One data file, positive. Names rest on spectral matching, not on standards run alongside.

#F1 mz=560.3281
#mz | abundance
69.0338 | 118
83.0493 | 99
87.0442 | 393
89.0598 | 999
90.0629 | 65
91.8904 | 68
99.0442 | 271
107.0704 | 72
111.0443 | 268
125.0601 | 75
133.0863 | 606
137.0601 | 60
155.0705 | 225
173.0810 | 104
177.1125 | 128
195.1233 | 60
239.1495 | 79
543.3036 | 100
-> Assigned ions: 133.0863 C6H13O3+, 99.0442 C5H7O2+, 89.0598 C4H9O2+, 87.0442 C4H7O2+. Ion C24H50NO13+, likely [M+NH4]+ of C24H46O13; structure open. Elutes at 203 s.

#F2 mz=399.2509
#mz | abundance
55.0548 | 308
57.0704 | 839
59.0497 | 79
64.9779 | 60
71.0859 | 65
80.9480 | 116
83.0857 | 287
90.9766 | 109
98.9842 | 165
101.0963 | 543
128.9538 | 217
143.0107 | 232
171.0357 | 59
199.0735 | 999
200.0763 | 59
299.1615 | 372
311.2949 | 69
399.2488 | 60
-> Peaks explained: 199.0735 C6H16O5P+, 101.0963 C6H13O+, 57.0704 C4H9+. The ion is C18H40O7P+. Class: Organic phosphoric acids and derivatives. Elutes at 396 s.

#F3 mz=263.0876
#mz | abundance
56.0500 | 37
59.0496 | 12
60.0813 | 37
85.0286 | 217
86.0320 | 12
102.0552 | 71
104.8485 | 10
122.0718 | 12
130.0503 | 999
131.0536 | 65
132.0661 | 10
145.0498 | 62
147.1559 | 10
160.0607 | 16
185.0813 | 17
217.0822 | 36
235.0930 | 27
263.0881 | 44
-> Assigned ions: 145.0498 C6H9O4+, 130.0503 C5H8NO3+, 102.0552 C4H8NO2+, 85.0286 C4H5O2+. Ion C9H15N2O7+, likely [M+H]+ of C9H14N2O7; structure open. Class: Carboxylic acids and derivatives. Elutes at 64 s.
Structure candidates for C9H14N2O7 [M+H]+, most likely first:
  O=CN(CCN(CC(=O)O)CC(=O)O)CC(=O)O (in silico) (0.21)
  not listed (0.79)

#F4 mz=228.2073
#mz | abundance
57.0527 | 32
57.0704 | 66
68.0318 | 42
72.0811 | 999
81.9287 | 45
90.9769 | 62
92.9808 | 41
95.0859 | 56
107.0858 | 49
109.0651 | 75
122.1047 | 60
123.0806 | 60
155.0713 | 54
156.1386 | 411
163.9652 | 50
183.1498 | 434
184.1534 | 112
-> Fragments: 183.1498 C10H19N2O+, 156.1386 C9H18NO+, 109.0651 C7H9O+, 72.0811 C4H10N+. The ion is C12H26N3O+. Elutes at 263 s.

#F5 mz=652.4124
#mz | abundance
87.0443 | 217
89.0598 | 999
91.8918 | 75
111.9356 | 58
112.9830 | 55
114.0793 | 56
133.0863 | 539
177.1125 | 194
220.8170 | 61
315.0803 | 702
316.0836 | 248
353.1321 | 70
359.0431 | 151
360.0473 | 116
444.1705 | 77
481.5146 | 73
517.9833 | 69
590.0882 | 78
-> Assigned ions: 133.0863 C6H13O3+, 89.0598 C4H9O2+, 87.0443 C4H7O2+. The ion is C28H62NO15+. Elutes at 215 s.

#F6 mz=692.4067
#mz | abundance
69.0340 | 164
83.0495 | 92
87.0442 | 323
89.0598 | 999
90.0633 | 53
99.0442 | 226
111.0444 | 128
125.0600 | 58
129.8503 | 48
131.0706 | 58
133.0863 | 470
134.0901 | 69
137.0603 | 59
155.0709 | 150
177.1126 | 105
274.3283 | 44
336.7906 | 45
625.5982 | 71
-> Ion C30H62NO16+, likely [M+NH4]+ of C30H58O16; structure open. Elutes at 214 s.

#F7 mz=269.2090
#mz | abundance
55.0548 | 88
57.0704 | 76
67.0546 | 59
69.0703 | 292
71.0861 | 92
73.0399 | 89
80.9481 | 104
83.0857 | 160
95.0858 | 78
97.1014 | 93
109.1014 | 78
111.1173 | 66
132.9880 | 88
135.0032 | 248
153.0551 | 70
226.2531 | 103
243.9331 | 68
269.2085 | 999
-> Ion C14H30NaO3+, likely [M+Na]+ of C14H30O3; structure open. Another ion of the same compound would help confirm this. Elutes at 387 s.

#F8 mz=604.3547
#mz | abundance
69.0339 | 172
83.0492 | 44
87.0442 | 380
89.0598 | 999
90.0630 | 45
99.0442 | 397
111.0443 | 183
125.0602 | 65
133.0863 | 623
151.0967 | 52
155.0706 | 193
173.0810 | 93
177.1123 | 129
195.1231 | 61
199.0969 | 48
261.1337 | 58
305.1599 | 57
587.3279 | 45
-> Main product ions: 133.0863 C6H13O3+, 99.0442 C5H7O2+, 89.0598 C4H9O2+. Ion C26H54NO14+, likely [M+NH4]+ of C26H50O14; structure open. Elutes at 207 s.

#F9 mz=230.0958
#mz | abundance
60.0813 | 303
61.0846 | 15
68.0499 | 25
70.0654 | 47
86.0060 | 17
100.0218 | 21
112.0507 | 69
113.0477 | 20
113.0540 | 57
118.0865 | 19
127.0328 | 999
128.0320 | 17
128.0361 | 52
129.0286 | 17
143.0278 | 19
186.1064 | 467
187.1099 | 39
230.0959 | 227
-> Losses: CO2 (carbon dioxide) to 186.1064. Marker ions: 60.0813 protonated trimethylamine. Level 2: Ergothioneine | C9H15N3O2S | [M+H]+ | C[N+](C)(C)C(Cc1c[nH]c(=S)[nH]1)C(=O)[O-]. Elutes at 44 s.

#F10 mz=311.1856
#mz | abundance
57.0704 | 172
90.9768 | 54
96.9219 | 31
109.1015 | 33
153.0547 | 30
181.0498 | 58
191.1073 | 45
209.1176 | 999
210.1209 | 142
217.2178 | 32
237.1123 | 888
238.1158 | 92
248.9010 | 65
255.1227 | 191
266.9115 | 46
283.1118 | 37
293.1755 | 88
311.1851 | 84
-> Fragments: 293.1755 C17H25O4+, 255.1227 C13H19O5+, 237.1123 C13H17O4+, 209.1176 C12H17O3+, 181.0498 C9H9O4+, 57.0704 C4H9+. Tentative composition C17H27O5+. Elutes at 335 s.

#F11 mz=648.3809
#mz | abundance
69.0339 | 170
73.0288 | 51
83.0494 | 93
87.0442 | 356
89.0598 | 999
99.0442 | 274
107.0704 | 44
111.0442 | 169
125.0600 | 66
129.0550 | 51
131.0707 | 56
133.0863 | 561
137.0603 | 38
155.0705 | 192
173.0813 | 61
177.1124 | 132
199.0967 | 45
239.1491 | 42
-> Main product ions: 133.0863 C6H13O3+, 89.0598 C4H9O2+, 87.0442 C4H7O2+. Ion C28H58NO15+, likely [M+NH4]+ of C28H54O15; structure open. Elutes at 210 s.
Structure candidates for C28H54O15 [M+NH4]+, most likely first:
  OCCOCCOCCOCCOCCOCCOC1COC2C(OCCOCCOCCOCCOCCO)COC12 (in silico) (0.14)
  not listed (0.86)

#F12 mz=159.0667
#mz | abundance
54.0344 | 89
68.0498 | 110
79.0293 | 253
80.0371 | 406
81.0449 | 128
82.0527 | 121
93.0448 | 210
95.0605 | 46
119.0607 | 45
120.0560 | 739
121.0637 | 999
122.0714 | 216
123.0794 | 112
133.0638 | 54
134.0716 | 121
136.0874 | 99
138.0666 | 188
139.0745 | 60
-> Fragments: 120.0560 C6H6N3+, 93.0448 C5H5N2+, 81.0449 C4H5N2+, 79.0293 C4H3N2+. Formula only (level 4): ion C8H7N4+; adduct uncertain. Elutes at 494 s.

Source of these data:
Organism: Rattus norvegicus
Mass spectrometer: Q Exactive
Sex: female
Study: Nicotine Feeding Response Metabolomics
